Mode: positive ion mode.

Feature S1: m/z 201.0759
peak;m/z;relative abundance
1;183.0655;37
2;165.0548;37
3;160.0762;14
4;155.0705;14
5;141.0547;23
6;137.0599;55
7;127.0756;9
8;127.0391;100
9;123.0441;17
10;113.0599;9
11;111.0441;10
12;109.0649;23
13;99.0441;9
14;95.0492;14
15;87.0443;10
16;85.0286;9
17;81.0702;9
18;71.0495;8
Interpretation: The ion is C9H13O5+. RT 344 s.
Peak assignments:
- 71.0495 C4H7O+ (loss of C5H6O4)
- 81.0702 C6H9+ (loss of C3H4O5)
- 85.0286 C4H5O2+ (loss of C5H8O3)
- 87.0443 C4H7O2+ (loss of C5H6O3)
- 95.0492 C6H7O+ (loss of C3H6O4)
- 99.0441 C5H7O2+ (loss of C4H6O3)
- 109.0649 C7H9O+ (loss of C2H4O4)
- 111.0441 C6H7O2+ (loss of C3H6O3)
- 113.0599 C6H9O2+ (loss of C3H4O3)
- 123.0441 C7H7O2+ (loss of C2H6O3)
- 127.0391 C6H7O3+ (loss of C3H6O2)
- 127.0756 C7H11O2+ (loss of C2H2O3)
- 137.0599 C8H9O2+ (loss of CH2O2 + H2O)
- 141.0547 C7H9O3+ (loss of C2H4O2)
- 155.0705 C8H11O3+ (loss of CH2O2)
- 165.0548 C9H9O3+ (loss of 2 H2O)
- 183.0655 C9H11O4+ (loss of H2O)

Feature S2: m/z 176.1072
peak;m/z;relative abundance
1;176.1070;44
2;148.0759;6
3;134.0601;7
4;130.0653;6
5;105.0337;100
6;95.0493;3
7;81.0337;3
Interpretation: The ion is C11H14NO+. RT 334 s.
Peak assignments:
- 105.0337 C7H5O+ (loss of C4H9N)
- 130.0653 C9H8N+ (loss of C2H6O)
- 134.0601 C8H8NO+ (loss of C3H6)
- 148.0759 C9H10NO+ (loss of C2H4)
- 176.1070 precursor

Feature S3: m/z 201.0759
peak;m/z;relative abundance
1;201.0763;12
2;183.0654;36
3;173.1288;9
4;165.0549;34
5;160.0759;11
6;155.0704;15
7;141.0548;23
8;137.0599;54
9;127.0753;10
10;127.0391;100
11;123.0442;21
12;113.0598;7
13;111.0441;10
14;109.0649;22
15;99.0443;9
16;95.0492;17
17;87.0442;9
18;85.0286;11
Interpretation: The ion is C9H13O5+. RT 334 s.
Peak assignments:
- 85.0286 C4H5O2+ (loss of C5H8O3)
- 87.0442 C4H7O2+ (loss of C5H6O3)
- 95.0492 C6H7O+ (loss of C3H6O4)
- 99.0443 C5H7O2+ (loss of C4H6O3)
- 109.0649 C7H9O+ (loss of C2H4O4)
- 111.0441 C6H7O2+ (loss of C3H6O3)
- 113.0598 C6H9O2+ (loss of C3H4O3)
- 123.0442 C7H7O2+ (loss of C2H6O3)
- 127.0391 C6H7O3+ (loss of C3H6O2)
- 127.0753 C7H11O2+ (loss of C2H2O3)
- 137.0599 C8H9O2+ (loss of CH2O2 + H2O)
- 141.0548 C7H9O3+ (loss of C2H4O2)
- 155.0704 C8H11O3+ (loss of CH2O2)
- 165.0549 C9H9O3+ (loss of 2 H2O)
- 183.0654 C9H11O4+ (loss of H2O)
- 201.0763 precursor

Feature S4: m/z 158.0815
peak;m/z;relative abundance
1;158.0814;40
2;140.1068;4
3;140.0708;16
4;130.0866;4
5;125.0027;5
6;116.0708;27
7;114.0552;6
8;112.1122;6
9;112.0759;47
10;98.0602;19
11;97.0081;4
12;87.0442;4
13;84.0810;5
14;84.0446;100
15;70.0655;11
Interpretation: The ion is C7H12NO3+. RT 340 s.
Peak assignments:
- 70.0655 C4H8N+ (loss of C3H4O3)
- 84.0446 C4H6NO+ (loss of C3H6O2)
- 84.0810 C5H10N+ (loss of C2H2O3)
- 98.0602 C5H8NO+ (loss of C2H4O2)
- 112.0759 C6H10NO+ (loss of CH2O2)
- 114.0552 C5H8NO2+ (loss of C2H4O)
- 116.0708 C5H10NO2+ (loss of C2H2O)
- 140.0708 C7H10NO2+ (loss of H2O)
- 158.0814 precursor

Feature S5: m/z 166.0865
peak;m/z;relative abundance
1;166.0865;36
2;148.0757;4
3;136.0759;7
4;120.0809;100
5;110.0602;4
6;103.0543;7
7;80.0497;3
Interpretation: The ion is C9H12NO2+. RT 342 s.
Peak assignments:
- 103.0543 C8H7+ (loss of CH5NO2)
- 120.0809 C8H10N+ (loss of CH2O2)
- 136.0759 C8H10NO+ (loss of CH2O)
- 166.0865 precursor

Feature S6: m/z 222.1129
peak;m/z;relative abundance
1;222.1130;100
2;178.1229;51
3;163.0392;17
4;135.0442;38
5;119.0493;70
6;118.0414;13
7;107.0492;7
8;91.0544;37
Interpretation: The ion is C12H16NO3+. RT 341 s.
Peak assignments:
- 91.0544 C7H7+ (loss of C5H9NO3)
- 107.0492 C7H7O+ (loss of C5H9NO2)
- 118.0414 C8H6O+•
- 119.0493 C8H7O+ (loss of C4H9NO2)
- 135.0442 C8H7O2+ (loss of C4H9NO)
- 163.0392 C9H7O3+ (loss of C3H9N)
- 178.1229 C11H16NO+ (loss of CO2)
- 222.1130 precursor

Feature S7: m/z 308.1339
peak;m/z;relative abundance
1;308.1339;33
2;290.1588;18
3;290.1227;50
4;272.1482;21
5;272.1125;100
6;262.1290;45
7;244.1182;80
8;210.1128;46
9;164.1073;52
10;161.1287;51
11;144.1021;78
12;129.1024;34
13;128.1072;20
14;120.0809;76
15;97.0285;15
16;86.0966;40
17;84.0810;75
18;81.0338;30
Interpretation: Likely formula C12H21NO8 ([M+H]+, ion C12H22NO8+). RT 339 s.
Ranked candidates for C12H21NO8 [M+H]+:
- CC(C)CC(NC(=O)C1OC(O)C(O)C(O)C1O)C(=O)O (in silico) 6%
- CC(C)CC(NC(=O)C(O)C(O)C(O)C(O)C=O)C(=O)O (in silico) 4%
- other 90%
Peak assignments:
- 81.0338 C5H5O+
- 84.0810 C5H10N+
- 86.0966 C5H12N+
- 97.0285 C5H5O2+
- 120.0809 C8H10N+ (loss of C4H12O8)
- 128.1072 C7H14NO+ (loss of C5H8O7)
- 144.1021 C7H14NO2+ (loss of C5H8O6)
- 164.1073 C10H14NO+ (loss of C2H8O7)
- 210.1128 C11H16NO3+ (loss of CH6O5)
- 244.1182 C11H18NO5+ (loss of CH2O2 + H2O)
- 262.1290 C11H20NO6+ (loss of CH2O2)
- 272.1125 C12H18NO6+ (loss of 2 H2O)
- 290.1227 C12H20NO7+ (loss of H2O)
- 308.1339 precursor

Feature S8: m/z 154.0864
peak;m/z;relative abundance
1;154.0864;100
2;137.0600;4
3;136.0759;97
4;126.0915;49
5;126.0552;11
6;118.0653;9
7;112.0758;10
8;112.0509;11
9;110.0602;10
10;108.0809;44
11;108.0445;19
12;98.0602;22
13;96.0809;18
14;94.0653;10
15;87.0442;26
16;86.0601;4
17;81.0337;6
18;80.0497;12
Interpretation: The ion is C8H12NO2+. RT 346 s.
Peak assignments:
- 80.0497 C5H6N+ (loss of C3H6O2)
- 81.0337 C5H5O+ (loss of C3H7NO)
- 86.0601 C4H8NO+ (loss of C4H4O)
- 87.0442 C4H7O2+ (loss of C4H5N)
- 94.0653 C6H8N+ (loss of C2H4O2)
- 96.0809 C6H10N+ (loss of C2H2O2)
- 98.0602 C5H8NO+ (loss of C3H4O)
- 108.0445 C6H6NO+ (loss of C2H6O)
- 108.0809 C7H10N+ (loss of CH2O2)
- 110.0602 C6H8NO+ (loss of C2H4O)
- 112.0758 C6H10NO+ (loss of C2H2O)
- 118.0653 C8H8N+ (loss of 2 H2O)
- 126.0552 C6H8NO2+ (loss of C2H4)
- 126.0915 C7H12NO+ (loss of CO)
- 136.0759 C8H10NO+ (loss of H2O)
- 137.0600 C8H9O2+ (loss of NH3)
- 154.0864 precursor

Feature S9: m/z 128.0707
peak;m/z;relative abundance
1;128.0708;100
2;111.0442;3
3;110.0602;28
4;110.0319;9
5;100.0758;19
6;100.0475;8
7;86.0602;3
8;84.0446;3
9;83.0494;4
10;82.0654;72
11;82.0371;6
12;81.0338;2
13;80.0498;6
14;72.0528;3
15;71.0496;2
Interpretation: The ion is C6H10NO2+. RT 340 s.
Peak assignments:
- 80.0498 C5H6N+ (loss of CH4O2)
- 82.0654 C5H8N+ (loss of CH2O2)
- 83.0494 C5H7O+ (loss of CH3NO)
- 86.0602 C4H8NO+ (loss of C2H2O)
- 100.0758 C5H10NO+ (loss of CO)
- 110.0602 C6H8NO+ (loss of H2O)
- 111.0442 C6H7O2+ (loss of NH3)
- 128.0708 precursor

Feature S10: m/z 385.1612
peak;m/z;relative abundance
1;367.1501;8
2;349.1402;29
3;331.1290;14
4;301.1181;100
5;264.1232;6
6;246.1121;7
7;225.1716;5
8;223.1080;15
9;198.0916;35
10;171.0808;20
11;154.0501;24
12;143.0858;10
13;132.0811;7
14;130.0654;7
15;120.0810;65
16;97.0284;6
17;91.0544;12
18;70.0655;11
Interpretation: Likely formula C17H24N2O8 ([M+H]+, ion C17H25N2O8+). RT 336 s.
Ranked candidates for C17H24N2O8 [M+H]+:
- O=C(O)CNC(=O)C(Cc1ccccc1)NCC(=O)C(O)C(O)C(O)CO (in silico) 9%
- O=C(O)CNC(=O)C(Cc1ccccc1)NCC1(O)OC(CO)C(O)C1O (in silico) 6%
- other 85%
Peak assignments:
- 70.0655 C4H8N+
- 91.0544 C7H7+
- 97.0284 C5H5O2+
- 120.0810 C8H10N+
- 130.0654 C9H8N+
- 132.0811 C9H10N+
- 143.0858 C11H11+
- 154.0501 C7H8NO3+
- 171.0808 C12H11O+
- 198.0916 C13H12NO+ (loss of C4H13NO7)
- 223.1080 C11H15N2O3+ (loss of C6H10O5)
- 246.1121 C14H16NO3+ (loss of C3H9NO5)
- 264.1232 C14H18NO4+ (loss of C3H7NO4)
- 301.1181 C16H17N2O4+ (loss of CH8O4)
- 331.1290 C17H19N2O5+ (loss of 3 H2O)
- 349.1402 C17H21N2O6+ (loss of 2 H2O)
- 367.1501 C17H23N2O7+ (loss of H2O)

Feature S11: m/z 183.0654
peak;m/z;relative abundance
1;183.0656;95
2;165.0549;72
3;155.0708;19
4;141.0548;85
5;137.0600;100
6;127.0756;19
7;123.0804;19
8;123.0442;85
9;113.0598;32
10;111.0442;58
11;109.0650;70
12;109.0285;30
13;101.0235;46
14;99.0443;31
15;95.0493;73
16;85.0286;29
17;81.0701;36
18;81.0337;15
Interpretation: The ion is C9H11O4+. RT 341 s.
Peak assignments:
- 81.0337 C5H5O+ (loss of C4H6O3)
- 81.0701 C6H9+ (loss of C3H2O4)
- 85.0286 C4H5O2+ (loss of C5H6O2)
- 95.0493 C6H7O+ (loss of C3H4O3)
- 99.0443 C5H7O2+ (loss of C4H4O2)
- 101.0235 C4H5O3+ (loss of C5H6O)
- 109.0285 C6H5O2+ (loss of C3H6O2)
- 109.0650 C7H9O+ (loss of C2H2O3)
- 111.0442 C6H7O2+ (loss of C3H4O2)
- 113.0598 C6H9O2+ (loss of C3H2O2)
- 123.0442 C7H7O2+ (loss of C2H4O2)
- 127.0756 C7H11O2+ (loss of C2O2)
- 137.0600 C8H9O2+ (loss of CH2O2)
- 141.0548 C7H9O3+ (loss of C2H2O)
- 155.0708 C8H11O3+ (loss of CO)
- 165.0549 C9H9O3+ (loss of H2O)
- 183.0656 precursor

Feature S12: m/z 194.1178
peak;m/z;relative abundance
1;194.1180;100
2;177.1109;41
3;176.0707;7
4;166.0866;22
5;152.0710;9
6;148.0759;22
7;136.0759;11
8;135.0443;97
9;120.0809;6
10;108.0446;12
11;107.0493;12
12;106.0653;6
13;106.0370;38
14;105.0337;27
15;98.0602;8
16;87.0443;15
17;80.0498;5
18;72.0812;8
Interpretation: The ion is C11H16NO2+. RT 338 s.
Peak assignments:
- 72.0812 C4H10N+ (loss of C7H6O2)
- 80.0498 C5H6N+ (loss of C6H10O2)
- 87.0443 C4H7O2+ (loss of C7H9N)
- 98.0602 C5H8NO+ (loss of C6H8O)
- 105.0337 C7H5O+ (loss of C4H11NO)
- 106.0653 C7H8N+ (loss of C4H8O2)
- 107.0493 C7H7O+ (loss of C4H9NO)
- 108.0446 C6H6NO+ (loss of C5H10O)
- 120.0809 C8H10N+ (loss of C3H6O2)
- 135.0443 C8H7O2+ (loss of C3H9N)
- 136.0759 C8H10NO+ (loss of C3H6O)
- 148.0759 C9H10NO+ (loss of C2H6O)
- 152.0710 C8H10NO2+ (loss of C3H6)
- 166.0866 C9H12NO2+ (loss of C2H4)
- 194.1180 precursor

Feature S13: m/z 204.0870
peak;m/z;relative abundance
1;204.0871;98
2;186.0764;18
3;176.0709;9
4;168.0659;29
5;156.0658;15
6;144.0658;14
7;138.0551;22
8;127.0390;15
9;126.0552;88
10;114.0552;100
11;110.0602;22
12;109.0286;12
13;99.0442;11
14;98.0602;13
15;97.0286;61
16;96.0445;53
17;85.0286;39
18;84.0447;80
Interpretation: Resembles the [M+H-H2O]+ spectrum of Glucosamine (NC1C(O)OC(CO)C(O)C1O, m/z 162.0761); the precursor differs by +C2H2O. Ion formula C8H14NO5+. The scaffold is a hypothesis. RT 343 s.
Peak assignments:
- 84.0447 C4H6NO+ (loss of C4H8O4)
- 85.0286 C4H5O2+ (loss of C4H9NO3)
- 96.0445 C5H6NO+ (loss of C3H8O4)
- 97.0286 C5H5O2+ (loss of C3H9NO3)
- 98.0602 C5H8NO+ (loss of C3H6O4)
- 99.0442 C5H7O2+ (loss of C3H7NO3)
- 109.0286 C6H5O2+ (loss of C2H9NO3)
- 110.0602 C6H8NO+ (loss of C2H6O4)
- 114.0552 C5H8NO2+ (loss of C3H6O3)
- 126.0552 C6H8NO2+ (loss of C2H6O3)
- 127.0390 C6H7O3+ (loss of C2H7NO2)
- 138.0551 C7H8NO2+ (loss of CH6O3)
- 144.0658 C6H10NO3+ (loss of C2H4O2)
- 156.0658 C7H10NO3+ (loss of CH4O2)
- 168.0659 C8H10NO3+ (loss of 2 H2O)
- 186.0764 C8H12NO4+ (loss of H2O)
- 204.0871 precursor

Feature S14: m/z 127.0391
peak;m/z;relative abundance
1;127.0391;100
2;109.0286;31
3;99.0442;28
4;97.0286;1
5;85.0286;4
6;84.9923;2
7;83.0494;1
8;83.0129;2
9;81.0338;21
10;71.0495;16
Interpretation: The ion is C6H7O3+. RT 336 s.
Peak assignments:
- 71.0495 C4H7O+ (loss of C2O2)
- 81.0338 C5H5O+ (loss of CH2O2)
- 83.0129 C4H3O2+ (loss of C2H4O)
- 84.9923 C3HO3+ (loss of C3H6)
- 85.0286 C4H5O2+ (loss of C2H2O)
- 97.0286 C5H5O2+ (loss of CH2O)
- 99.0442 C5H7O2+ (loss of CO)
- 109.0286 C6H5O2+ (loss of H2O)
- 127.0391 precursor

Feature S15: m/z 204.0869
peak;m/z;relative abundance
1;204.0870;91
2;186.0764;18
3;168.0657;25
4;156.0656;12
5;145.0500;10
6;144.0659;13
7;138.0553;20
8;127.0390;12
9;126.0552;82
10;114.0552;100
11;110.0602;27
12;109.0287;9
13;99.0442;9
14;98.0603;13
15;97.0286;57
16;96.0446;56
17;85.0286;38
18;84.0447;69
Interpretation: The ion is C8H14NO5+. RT 333 s.
Ranked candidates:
- CC1=NC2C(O1)OC(CO)C(O)C2O as [M+H]+ 20%
- N-acetylglucosamine, CC(=O)NC1C(O)OC(CO)C(O)C1O as [M+H-H2O]+ 5%
- other 75%
Peak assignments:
- 84.0447 C4H6NO+ (loss of C4H8O4)
- 85.0286 C4H5O2+ (loss of C4H9NO3)
- 96.0446 C5H6NO+ (loss of C3H8O4)
- 97.0286 C5H5O2+ (loss of C3H9NO3)
- 98.0603 C5H8NO+ (loss of C3H6O4)
- 99.0442 C5H7O2+ (loss of C3H7NO3)
- 109.0287 C6H5O2+ (loss of C2H9NO3)
- 110.0602 C6H8NO+ (loss of C2H6O4)
- 114.0552 C5H8NO2+ (loss of C3H6O3)
- 126.0552 C6H8NO2+ (loss of C2H6O3)
- 127.0390 C6H7O3+ (loss of C2H7NO2)
- 138.0553 C7H8NO2+ (loss of CH6O3)
- 144.0659 C6H10NO3+ (loss of C2H4O2)
- 145.0500 C6H9O4+ (loss of C2H5NO)
- 156.0656 C7H10NO3+ (loss of CH4O2)
- 168.0657 C8H10NO3+ (loss of 2 H2O)
- 186.0764 C8H12NO4+ (loss of H2O)
- 204.0870 precursor

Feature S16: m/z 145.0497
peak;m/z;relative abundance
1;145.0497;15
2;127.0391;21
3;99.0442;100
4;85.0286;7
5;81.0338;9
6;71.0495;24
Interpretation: The ion is C6H9O4+. RT 336 s.
Peak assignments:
- 71.0495 C4H7O+ (loss of C2H2O3)
- 81.0338 C5H5O+ (loss of CH2O2 + H2O)
- 85.0286 C4H5O2+ (loss of C2H4O2)
- 99.0442 C5H7O2+ (loss of CH2O2)
- 127.0391 C6H7O3+ (loss of H2O)
- 145.0497 precursor

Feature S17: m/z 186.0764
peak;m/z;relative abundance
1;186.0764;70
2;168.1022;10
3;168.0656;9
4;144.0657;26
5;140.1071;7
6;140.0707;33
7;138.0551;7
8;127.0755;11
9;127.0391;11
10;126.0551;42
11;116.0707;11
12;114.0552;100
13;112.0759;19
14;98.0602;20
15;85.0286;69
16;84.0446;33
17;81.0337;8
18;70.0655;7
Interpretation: The ion is C8H12NO4+. RT 338 s.
Peak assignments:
- 70.0655 C4H8N+ (loss of C4H4O4)
- 81.0337 C5H5O+ (loss of C3H7NO3)
- 84.0446 C4H6NO+ (loss of C4H6O3)
- 85.0286 C4H5O2+ (loss of C4H7NO2)
- 98.0602 C5H8NO+ (loss of C3H4O3)
- 112.0759 C6H10NO+ (loss of C2H2O3)
- 114.0552 C5H8NO2+ (loss of C3H4O2)
- 116.0707 C5H10NO2+ (loss of C3H2O2)
- 126.0551 C6H8NO2+ (loss of C2H4O2)
- 127.0391 C6H7O3+ (loss of C2H5NO)
- 127.0755 C7H11O2+ (loss of CHNO2)
- 138.0551 C7H8NO2+ (loss of CH4O2)
- 140.0707 C7H10NO2+ (loss of CH2O2)
- 144.0657 C6H10NO3+ (loss of C2H2O)
- 168.0656 C8H10NO3+ (loss of H2O)
- 186.0764 precursor

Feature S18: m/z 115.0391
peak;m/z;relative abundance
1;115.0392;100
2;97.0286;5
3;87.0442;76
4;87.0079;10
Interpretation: The ion is C5H7O3+. RT 337 s.
Peak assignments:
- 87.0079 C3H3O3+ (loss of C2H4)
- 87.0442 C4H7O2+ (loss of CO)
- 97.0286 C5H5O2+ (loss of H2O)
- 115.0392 precursor

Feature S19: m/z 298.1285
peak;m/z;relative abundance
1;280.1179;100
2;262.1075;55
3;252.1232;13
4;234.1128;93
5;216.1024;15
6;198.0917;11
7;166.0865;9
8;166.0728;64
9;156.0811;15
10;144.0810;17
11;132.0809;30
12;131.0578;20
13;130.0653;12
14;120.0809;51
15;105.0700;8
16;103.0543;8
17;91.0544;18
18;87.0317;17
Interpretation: Likely formula C14H19NO6 ([M+H]+, ion C14H20NO6+). Class: Carboxylic acids and derivatives. RT 340 s.
Ranked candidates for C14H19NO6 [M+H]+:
- O=C(O)C(Cc1ccccc1)NCC(=O)C(O)C(O)CO 17%
- O=C(O)C(Cc1ccccc1)NCC1(O)OCC(O)C1O 14%
- other 69%
Peak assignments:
- 91.0544 C7H7+
- 103.0543 C8H7+ (loss of C6H13NO6)
- 105.0700 C8H9+ (loss of C6H11NO6)
- 120.0809 C8H10N+ (loss of C6H10O6)
- 130.0653 C9H8N+ (loss of C5H12O6)
- 132.0809 C9H10N+ (loss of C5H10O6)
- 144.0810 C10H10N+ (loss of C4H10O6)
- 156.0811 C11H10N+ (loss of C3H10O6)
- 166.0865 C9H12NO2+ (loss of C5H8O4)
- 198.0917 C13H12NO+ (loss of CH8O5)
- 216.1024 C13H14NO2+ (loss of CH6O4)
- 234.1128 C13H16NO3+ (loss of CH2O2 + H2O)
- 252.1232 C13H18NO4+ (loss of CH2O2)
- 262.1075 C14H16NO4+ (loss of 2 H2O)
- 280.1179 C14H18NO5+ (loss of H2O)

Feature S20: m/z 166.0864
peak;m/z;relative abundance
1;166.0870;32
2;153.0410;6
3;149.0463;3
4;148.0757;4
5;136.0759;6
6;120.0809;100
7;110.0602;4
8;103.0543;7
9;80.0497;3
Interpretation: The ion is C9H12NO2+. RT 332 s.
Peak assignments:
- 103.0543 C8H7+ (loss of CH5NO2)
- 120.0809 C8H10N+ (loss of CH2O2)
- 136.0759 C8H10NO+ (loss of CH2O)
- 166.0870 precursor

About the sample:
Source: Solanum lycopersicum
Acquired on: Q Exactive
Preparation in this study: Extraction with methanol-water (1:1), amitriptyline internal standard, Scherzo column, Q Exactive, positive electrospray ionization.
Material: Placenta
Method: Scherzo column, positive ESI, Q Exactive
Extract: methanol-water (1:1)
Dataset: Tomato Endophyte Positive Mode
MassIVE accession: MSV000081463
